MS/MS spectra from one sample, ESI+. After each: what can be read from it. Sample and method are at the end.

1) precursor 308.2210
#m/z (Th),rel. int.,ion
51.9443,0.064,
57.0706,0.138,C4H9+
60.0452,0.061,C2H6NO+
69.0706,0.125,C5H9+
71.0862,0.306,C5H11+
79.0550,0.085,C6H7+
80.9484,0.095,
83.0860,0.142,C6H11+
90.9771,0.205,
95.0854,0.062,C7H11+
95.1018,0.059,
97.1016,0.167,C7H13+
99.0808,0.160,C6H11O+
105.0503,0.059,
107.0858,0.103,C8H11+
109.1012,0.072,C8H13+
111.1170,0.146,C8H15+
125.0960,0.104,C8H13O+
145.1012,0.083,C11H13+
151.0964,0.089,
164.1069,0.258,C10H14NO+
164.9297,0.068,
192.1381,1.000,C12H18NO+
193.1416,0.124,
218.2717,0.064,
268.2992,0.111,
290.2106,0.474,
291.2137,0.089,
308.2210,0.161,C18H30NO3+ precursor
Call: Ion formula C18H30NO3+; adduct and structure open. Confidence 0.99. Eluted at 313 s.

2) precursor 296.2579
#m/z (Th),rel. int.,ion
55.0550,0.064,C4H7+
57.0706,0.130,C4H9+
67.0548,0.369,C5H7+
69.0704,0.161,C5H9+
71.0861,0.477,C5H11+
79.0547,0.075,C6H7+
81.0704,0.744,C6H9+
83.0860,0.179,C6H11+
85.0652,0.061,C5H9O+
91.0546,0.057,C7H7+
93.0702,0.130,C7H9+
95.0859,1.000,C7H11+
96.0891,0.085,
97.1014,0.120,C7H13+
99.0807,0.314,C6H11O+
105.0701,0.063,C8H9+
107.0857,0.140,C8H11+
109.1013,0.420,C8H13+
111.0807,0.064,C7H11O+
119.0855,0.077,C9H11+
121.1011,0.117,C9H13+
123.1168,0.184,C9H15+
127.1117,0.080,C8H15O+
135.1165,0.088,C10H15+
147.1165,0.324,C11H15+
153.1272,0.057,C10H17O+
161.1321,0.086,C12H17+
163.1477,0.070,C12H19+
165.1272,0.083,C11H17O+
181.1586,0.083,C12H21O+
243.2103,0.089,C18H27+ (loss of 2 H2O + NH3)
254.2836,0.069,
261.2208,0.148,C18H29O+ (loss of H2O + NH3)
279.2312,0.672,
280.2348,0.188,
296.2577,0.148,C18H34NO2+ precursor
Call: Ion formula C18H34NO2+; adduct and structure open. Confidence 0.99. Eluted at 315 s.

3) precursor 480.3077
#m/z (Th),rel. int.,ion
55.0550,0.053,C4H7+
57.0342,0.044,C3H5O+
57.0706,0.061,C4H9+
67.0549,0.065,C5H7+
69.0705,0.156,C5H9+
81.0704,0.108,C6H9+
83.0860,0.118,C6H11+
93.0704,0.032,
95.0858,0.103,C7H11+
97.1015,0.092,C7H13+
107.0860,0.036,
109.1014,0.055,C8H13+
121.1012,0.090,C9H13+
135.1169,0.067,C10H15+
149.1324,0.038,
339.2889,1.000,C21H39O3+
340.2925,0.231,
Call: lysophosphatidylethanolamine; LPE 18:1; C23H46NO7P; [M+H]+. Eluted at 318 s.

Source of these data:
Organism listed for the study: Homo sapiens
Mass spectrometer: Q Exactive
Study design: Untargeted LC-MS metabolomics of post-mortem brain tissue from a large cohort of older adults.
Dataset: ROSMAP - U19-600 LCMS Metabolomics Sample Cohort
